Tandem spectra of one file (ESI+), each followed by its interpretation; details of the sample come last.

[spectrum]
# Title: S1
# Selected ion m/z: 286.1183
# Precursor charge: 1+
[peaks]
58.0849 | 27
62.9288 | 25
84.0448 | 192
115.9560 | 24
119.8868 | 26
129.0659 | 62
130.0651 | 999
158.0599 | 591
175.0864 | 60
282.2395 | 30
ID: Ion C15H16N3O3+, likely [M+H]+ of C15H15N3O3; structure open. It comes off at 2.6 min.
Possible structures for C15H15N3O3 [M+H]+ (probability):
N-(2,6-dioxopiperidin-3-yl)-2-(1H-indol-3-yl)acetamide, O=C1CCC(NC(=O)Cc2c[nH]c3ccccc23)C(=O)N1 0.40
other 0.60
Peak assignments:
m/z 84.0448 C4H6NO+
m/z 129.0659 C5H9N2O2+
m/z 130.0651 C9H8N+
m/z 158.0599 C10H8NO+
m/z 175.0864 C10H11N2O+

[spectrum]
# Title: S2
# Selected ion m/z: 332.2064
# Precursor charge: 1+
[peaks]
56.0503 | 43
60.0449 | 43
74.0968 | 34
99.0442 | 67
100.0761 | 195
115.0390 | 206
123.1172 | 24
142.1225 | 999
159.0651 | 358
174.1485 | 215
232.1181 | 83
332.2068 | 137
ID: Tentative composition C16H30NO6+. It comes off at 2.6 min.
Peak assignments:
m/z 56.0503 C3H6N+
m/z 60.0449 C2H6NO+
m/z 99.0442 C5H7O2+
m/z 100.0761 C5H10NO+
m/z 115.0390 C5H7O3+
m/z 142.1225 C8H16NO+
m/z 159.0651 C7H11O4+
m/z 174.1485 C9H20NO2+
m/z 232.1181 C10H18NO5+
m/z 332.2068 precursor

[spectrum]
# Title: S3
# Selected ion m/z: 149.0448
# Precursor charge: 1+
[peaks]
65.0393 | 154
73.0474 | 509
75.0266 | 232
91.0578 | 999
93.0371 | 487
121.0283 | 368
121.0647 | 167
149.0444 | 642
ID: Unknown. It comes off at 2.6 min.

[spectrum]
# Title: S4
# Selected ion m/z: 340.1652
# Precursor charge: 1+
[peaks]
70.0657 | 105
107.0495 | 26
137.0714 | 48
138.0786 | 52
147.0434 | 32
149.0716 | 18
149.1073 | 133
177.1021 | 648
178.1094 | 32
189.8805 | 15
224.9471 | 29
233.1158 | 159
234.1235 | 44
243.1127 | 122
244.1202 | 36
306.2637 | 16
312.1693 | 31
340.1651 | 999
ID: The ion is C19H22N3O3+. Likely class: Carboxylic acids and derivatives. It comes off at 2.7 min.
Peak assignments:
m/z 70.0657 C4H8N+
m/z 107.0495 C7H7O+
m/z 137.0714 C7H9N2O+
m/z 147.0434 C9H7O2+
m/z 149.1073 C9H13N2+
m/z 177.1021 C10H13N2O+
m/z 233.1158 C12H15N3O2+•
m/z 234.1235 C12H16N3O2+
m/z 243.1127 C14H15N2O2+ (loss of C5H7NO)
m/z 340.1651 precursor

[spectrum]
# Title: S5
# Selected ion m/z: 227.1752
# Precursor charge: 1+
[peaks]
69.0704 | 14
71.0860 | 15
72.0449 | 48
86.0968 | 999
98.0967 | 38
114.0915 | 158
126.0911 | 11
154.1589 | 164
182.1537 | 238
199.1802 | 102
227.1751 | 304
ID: The ion is C12H23N2O2+. Likely class: Carboxylic acids and derivatives. It comes off at 2.7 min.
Peak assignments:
m/z 72.0449 C3H6NO+
m/z 86.0968 C5H12N+
m/z 114.0915 C6H12NO+
m/z 154.1589 C10H20N+ (loss of C2H3NO2)
m/z 182.1537 C11H20NO+ (loss of CH3NO)
m/z 199.1802 C11H23N2O+ (loss of CO)
m/z 227.1751 precursor

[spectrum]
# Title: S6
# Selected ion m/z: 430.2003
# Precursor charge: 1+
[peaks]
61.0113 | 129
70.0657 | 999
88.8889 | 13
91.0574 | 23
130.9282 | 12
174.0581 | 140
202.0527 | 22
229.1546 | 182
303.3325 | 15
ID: Ion C19H32N3O6S+, likely [M+H]+ of C19H31N3O6S; structure open. It comes off at 2.7 min.
Peak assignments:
m/z 61.0113 C2H5S+
m/z 70.0657 C4H8N+
m/z 174.0581 C7H12NO2S+
m/z 229.1546 C11H21N2O3+

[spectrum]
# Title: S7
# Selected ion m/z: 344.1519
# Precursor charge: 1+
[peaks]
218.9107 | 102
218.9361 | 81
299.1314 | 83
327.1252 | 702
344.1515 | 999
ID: The ion is C19H23ClN3O+. It comes off at 2.8 min.
Possible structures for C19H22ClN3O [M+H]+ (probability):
COc1cccc(-c2[nH]c3c(C)c(Cl)ccc3c2CCCCN)n1 0.06
CC1CCCCC(N)c2cc(ccn2)-c2ccc(Cl)cc2NC1=O 0.04
other 0.90
Peak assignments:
m/z 299.1314 C18H20ClN2+ (loss of CH3NO)
m/z 327.1252 C19H20ClN2O+ (loss of NH3)
m/z 344.1515 precursor

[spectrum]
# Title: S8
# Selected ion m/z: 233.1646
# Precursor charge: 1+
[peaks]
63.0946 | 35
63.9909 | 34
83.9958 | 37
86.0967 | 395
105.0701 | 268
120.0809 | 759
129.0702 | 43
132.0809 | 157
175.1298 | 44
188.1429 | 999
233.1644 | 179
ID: The ion is C14H21N2O+. Likely class: Carboxylic acids and derivatives. It comes off at 2.8 min.
Peak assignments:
m/z 86.0967 C5H12N+
m/z 105.0701 C8H9+
m/z 120.0809 C8H10N+
m/z 129.0702 C10H9+
m/z 132.0809 C9H10N+
m/z 188.1429 C13H18N+ (loss of CH3NO)
m/z 233.1644 precursor

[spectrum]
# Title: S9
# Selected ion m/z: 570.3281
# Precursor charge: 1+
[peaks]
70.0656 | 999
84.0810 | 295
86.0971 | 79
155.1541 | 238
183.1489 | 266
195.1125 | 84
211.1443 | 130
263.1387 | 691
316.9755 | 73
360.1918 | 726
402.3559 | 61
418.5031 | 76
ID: Ion C30H44N5O6+, likely [M+H]+ of C30H43N5O6; structure open. Likely class: Polypeptides. It comes off at 2.9 min.
Possible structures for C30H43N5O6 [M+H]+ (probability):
CC(C)CC(N)C(=O)N1CCCC1C(=O)N1CCCC1C(=O)N1CCCC1C(=O)NC(Cc1ccccc1)C(=O)O 0.24
CCC(C)C(NC(=O)C1CCCN1)C(=O)N1CCCC1C(=O)N1CCCC1C(=O)NC(Cc1ccccc1)C(=O)O (in silico) 0.05
CCC(C)C(N)C(=O)N1CCCC1C(=O)N1CCCC1C(=O)N1CCCC1C(=O)NC(Cc1ccccc1)C(=O)O (in silico) 0.03
other 0.68
Peak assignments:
m/z 70.0656 C4H8N+
m/z 84.0810 C5H10N+
m/z 86.0971 C5H12N+
m/z 155.1541 C9H19N2+
m/z 183.1489 C10H19N2O+
m/z 195.1125 C10H15N2O2+
m/z 211.1443 C11H19N2O2+
m/z 263.1387 C14H19N2O3+
m/z 360.1918 C19H26N3O4+

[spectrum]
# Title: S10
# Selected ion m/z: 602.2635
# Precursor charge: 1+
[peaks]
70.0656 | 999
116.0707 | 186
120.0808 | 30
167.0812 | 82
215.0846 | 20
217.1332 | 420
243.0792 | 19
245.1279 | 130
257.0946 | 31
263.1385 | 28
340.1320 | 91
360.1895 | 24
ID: Ion C29H40N5O7S+, likely [M+H]+ of C29H39N5O7S; structure open. It comes off at 2.9 min.
Possible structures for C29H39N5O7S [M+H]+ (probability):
CSCCC(NC(=O)C1CCC(=O)N1)C(=O)N1CCCC1C(=O)NC(Cc1ccccc1)C(=O)N1CCCC1C(=O)O (in silico) 0.21
other 0.79
Peak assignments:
m/z 70.0656 C4H8N+
m/z 116.0707 C5H10NO2+
m/z 167.0812 C8H11N2O2+
m/z 217.1332 C13H17N2O+
m/z 245.1279 C14H17N2O2+
m/z 340.1320 C15H22N3O4S+

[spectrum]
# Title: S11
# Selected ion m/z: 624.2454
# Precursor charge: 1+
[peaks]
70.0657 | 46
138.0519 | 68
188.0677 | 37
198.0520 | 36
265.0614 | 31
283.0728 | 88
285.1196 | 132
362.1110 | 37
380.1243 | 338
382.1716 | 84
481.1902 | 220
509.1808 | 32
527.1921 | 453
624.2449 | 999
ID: Ion C29H39N5NaO7S+, likely [M+Na]+ of C29H39N5O7S; structure open. It comes off at 2.9 min.
Possible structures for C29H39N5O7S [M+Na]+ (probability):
CSCCC(NC(=O)C1CCC(=O)N1)C(=O)N1CCCC1C(=O)NC(Cc1ccccc1)C(=O)N1CCCC1C(=O)O (in silico) 0.18
other 0.82
Peak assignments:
m/z 70.0657 C4H8N+
m/z 188.0677 C9H11NNaO2+
m/z 285.1196 C11H17N4O5+
m/z 382.1716 C16H24N5O6+
m/z 481.1902 C25H29N4O4S+
m/z 624.2449 precursor

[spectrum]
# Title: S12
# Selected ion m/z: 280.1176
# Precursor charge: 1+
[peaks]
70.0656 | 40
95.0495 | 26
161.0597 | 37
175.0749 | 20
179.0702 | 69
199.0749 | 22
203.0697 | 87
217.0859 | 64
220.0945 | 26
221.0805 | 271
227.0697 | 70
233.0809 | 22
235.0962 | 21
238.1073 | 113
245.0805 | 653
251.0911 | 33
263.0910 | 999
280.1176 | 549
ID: The ion is C14H18NO5+. It comes off at 3.0 min.
Peak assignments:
m/z 179.0702 C10H11O3+
m/z 203.0697 C12H11O3+ (loss of C2H7NO2)
m/z 217.0859 C13H13O3+ (loss of CH5NO2)
m/z 221.0805 C12H13O4+ (loss of C2H5NO)
m/z 227.0697 C14H11O3+ (loss of 2 H2O + NH3)
m/z 238.1073 C12H16NO4+ (loss of C2H2O)
m/z 245.0805 C14H13O4+ (loss of H2O + NH3)
m/z 263.0910 C14H15O5+ (loss of NH3)
m/z 280.1176 precursor

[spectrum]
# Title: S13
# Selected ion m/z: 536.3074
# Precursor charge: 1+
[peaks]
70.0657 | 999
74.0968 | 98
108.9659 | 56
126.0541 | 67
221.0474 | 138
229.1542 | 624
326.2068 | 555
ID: Ion C26H42N5O7+, likely [M+H]+ of C26H41N5O7; structure open. Likely class: Polypeptides. It comes off at 3.0 min.
Possible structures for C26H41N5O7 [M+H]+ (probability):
CC(C)CC(NC(=O)C1CCCN1C(=O)C1CCCN1C(=O)C(NC(=O)C1CCC(=O)N1)C(C)C)C(=O)O (in silico) 0.08
CCC(C)C(NC(=O)C1CCCN1C(=O)C1CCCN1C(=O)C(NC(=O)C1CCC(=O)N1)C(C)C)C(=O)O (in silico) 0.05
other 0.87
Peak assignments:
m/z 70.0657 C4H8N+
m/z 74.0968 C4H12N+
m/z 229.1542 C11H21N2O3+
m/z 326.2068 C16H28N3O4+

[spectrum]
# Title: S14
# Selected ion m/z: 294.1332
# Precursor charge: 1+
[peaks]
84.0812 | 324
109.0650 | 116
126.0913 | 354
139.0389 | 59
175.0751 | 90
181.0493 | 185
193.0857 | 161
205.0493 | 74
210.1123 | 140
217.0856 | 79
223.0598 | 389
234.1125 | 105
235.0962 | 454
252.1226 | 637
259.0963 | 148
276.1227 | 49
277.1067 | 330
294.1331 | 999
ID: The ion is C15H20NO5+. It comes off at 3.0 min.
Peak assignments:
m/z 84.0812 C5H10N+
m/z 109.0650 C7H9O+
m/z 126.0913 C7H12NO+
m/z 139.0389 C7H7O3+
m/z 175.0751 C11H11O2+
m/z 181.0493 C9H9O4+
m/z 193.0857 C11H13O3+
m/z 205.0493 C11H9O4+ (loss of C4H11NO)
m/z 210.1123 C11H16NO3+ (loss of C4H4O2)
m/z 217.0856 C13H13O3+ (loss of C2H7NO2)
m/z 223.0598 C11H11O5+ (loss of C4H9N)
m/z 234.1125 C13H16NO3+ (loss of C2H4O2)
m/z 235.0962 C13H15O4+ (loss of C2H5NO)
m/z 252.1226 C13H18NO4+ (loss of C2H2O)
m/z 259.0963 C15H15O4+ (loss of H2O + NH3)
m/z 276.1227 C15H18NO4+ (loss of H2O)
m/z 277.1067 C15H17O5+ (loss of NH3)
m/z 294.1331 precursor

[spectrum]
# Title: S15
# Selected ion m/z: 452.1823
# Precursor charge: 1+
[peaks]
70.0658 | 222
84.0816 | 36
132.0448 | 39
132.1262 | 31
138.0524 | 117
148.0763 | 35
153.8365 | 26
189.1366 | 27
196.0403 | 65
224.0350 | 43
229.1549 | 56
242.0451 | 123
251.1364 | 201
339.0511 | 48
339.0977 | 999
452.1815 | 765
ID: Ion C19H31N3NaO6S+, likely [M+Na]+ of C19H31N3O6S; structure open. Likely class: Carboxylic acids and derivatives. It comes off at 3.1 min.
Peak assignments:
m/z 70.0658 C4H8N+
m/z 138.0524 C5H9NNaO2+
m/z 229.1549 C11H21N2O3+
m/z 251.1364 C11H20N2NaO3+
m/z 339.0977 C13H20N2NaO5S+
m/z 452.1815 precursor

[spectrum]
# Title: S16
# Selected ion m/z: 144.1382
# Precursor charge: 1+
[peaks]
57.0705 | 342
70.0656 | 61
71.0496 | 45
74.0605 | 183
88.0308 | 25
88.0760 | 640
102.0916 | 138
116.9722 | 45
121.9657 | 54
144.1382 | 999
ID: Ion C8H18NO+, likely [M+H]+ of C8H17NO; structure open. It comes off at 3.2 min.
Peak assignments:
m/z 57.0705 C4H9+ (loss of C4H9NO)
m/z 70.0656 C4H8N+ (loss of C4H10O)
m/z 71.0496 C4H7O+ (loss of C4H11N)
m/z 74.0605 C3H8NO+ (loss of C5H10)
m/z 88.0760 C4H10NO+ (loss of C4H8)
m/z 102.0916 C5H12NO+ (loss of C3H6)
m/z 144.1382 precursor

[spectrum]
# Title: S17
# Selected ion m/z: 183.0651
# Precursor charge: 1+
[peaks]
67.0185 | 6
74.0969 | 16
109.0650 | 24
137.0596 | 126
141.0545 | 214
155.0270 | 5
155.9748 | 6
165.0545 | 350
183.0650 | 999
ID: Ion C9H11O4+, likely [M+H]+ of C9H10O4; structure open. Likely class: Organooxygen compounds. It comes off at 3.2 min.
Possible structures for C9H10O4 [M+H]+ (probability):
4-O-Methylphloracetophenone, COc1cc(O)c(C(C)=O)c(O)c1 0.37
3-acetyl-4-hydroxy-5,6-dimethylpyran-2-one, CC(=O)c1c(O)c(C)c(C)oc1=O 0.11
1-(2,3-dihydroxy-5-methoxyphenyl)ethanone, COc1cc(O)c(O)c(C(C)=O)c1 0.07
other 0.45
Peak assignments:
m/z 109.0650 C7H9O+ (loss of C2H2O3)
m/z 137.0596 C8H9O2+ (loss of CH2O2)
m/z 141.0545 C7H9O3+ (loss of C2H2O)
m/z 165.0545 C9H9O3+ (loss of H2O)
m/z 183.0650 precursor

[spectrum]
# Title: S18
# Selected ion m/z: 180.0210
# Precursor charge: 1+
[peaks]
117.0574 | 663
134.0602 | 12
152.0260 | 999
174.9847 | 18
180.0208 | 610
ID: Ion C9H7ClNO+, likely [M+H]+ of C9H6ClNO; structure open. It comes off at 3.2 min.
Peak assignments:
m/z 117.0574 C8H7N+•
m/z 152.0260 C8H7ClN+ (loss of CO)
m/z 180.0208 precursor

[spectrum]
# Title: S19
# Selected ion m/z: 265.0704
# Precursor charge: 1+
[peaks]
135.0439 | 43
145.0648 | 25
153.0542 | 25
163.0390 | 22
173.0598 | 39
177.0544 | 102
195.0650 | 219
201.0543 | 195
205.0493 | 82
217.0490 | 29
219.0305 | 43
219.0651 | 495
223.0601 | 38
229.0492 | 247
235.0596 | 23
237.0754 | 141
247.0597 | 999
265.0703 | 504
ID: The ion is C13H13O6+. It comes off at 3.2 min.
Peak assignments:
m/z 135.0439 C8H7O2+
m/z 177.0544 C10H9O3+ (loss of C3H4O3)
m/z 195.0650 C10H11O4+ (loss of C3H2O2)
m/z 201.0543 C12H9O3+ (loss of CH2O2 + H2O)
m/z 205.0493 C11H9O4+ (loss of C2H4O2)
m/z 219.0651 C12H11O4+ (loss of CH2O2)
m/z 229.0492 C13H9O4+ (loss of 2 H2O)
m/z 237.0754 C12H13O5+ (loss of CO)
m/z 247.0597 C13H11O5+ (loss of H2O)
m/z 265.0703 precursor

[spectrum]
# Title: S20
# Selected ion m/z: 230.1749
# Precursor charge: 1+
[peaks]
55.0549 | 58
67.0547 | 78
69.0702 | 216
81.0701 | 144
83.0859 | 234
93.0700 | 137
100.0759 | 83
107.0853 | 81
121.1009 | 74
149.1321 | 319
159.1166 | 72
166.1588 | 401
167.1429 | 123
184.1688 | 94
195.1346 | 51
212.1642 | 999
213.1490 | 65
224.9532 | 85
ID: Ion C12H24NO3+, likely [M+H]+ of C12H23NO3; structure open. Likely class: Fatty Acyls. It comes off at 3.3 min.
Possible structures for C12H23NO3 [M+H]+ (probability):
12-amino-12-oxododecanoic acid, NC(=O)CCCCCCCCCCC(=O)O (in silico) 0.21
other 0.79
Peak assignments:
m/z 55.0549 C4H7+
m/z 67.0547 C5H7+
m/z 69.0702 C5H9+
m/z 81.0701 C6H9+
m/z 83.0859 C6H11+
m/z 93.0700 C7H9+
m/z 100.0759 C5H10NO+
m/z 107.0853 C8H11+
m/z 121.1009 C9H13+
m/z 149.1321 C11H17+ (loss of CH7NO3)
m/z 159.1166 C12H15+ (loss of H9NO3)
m/z 166.1588 C11H20N+ (loss of CH2O2 + H2O)
m/z 167.1429 C11H19O+ (loss of CH5NO2)
m/z 184.1688 C11H22NO+ (loss of CH2O2)
m/z 212.1642 C12H22NO2+ (loss of H2O)
m/z 213.1490 C12H21O3+ (loss of NH3)

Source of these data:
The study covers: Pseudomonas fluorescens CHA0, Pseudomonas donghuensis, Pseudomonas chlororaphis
Mass spectrometer: Q Exactive HF
Preparation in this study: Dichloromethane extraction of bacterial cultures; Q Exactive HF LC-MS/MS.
Extract: dichloromethane
Study: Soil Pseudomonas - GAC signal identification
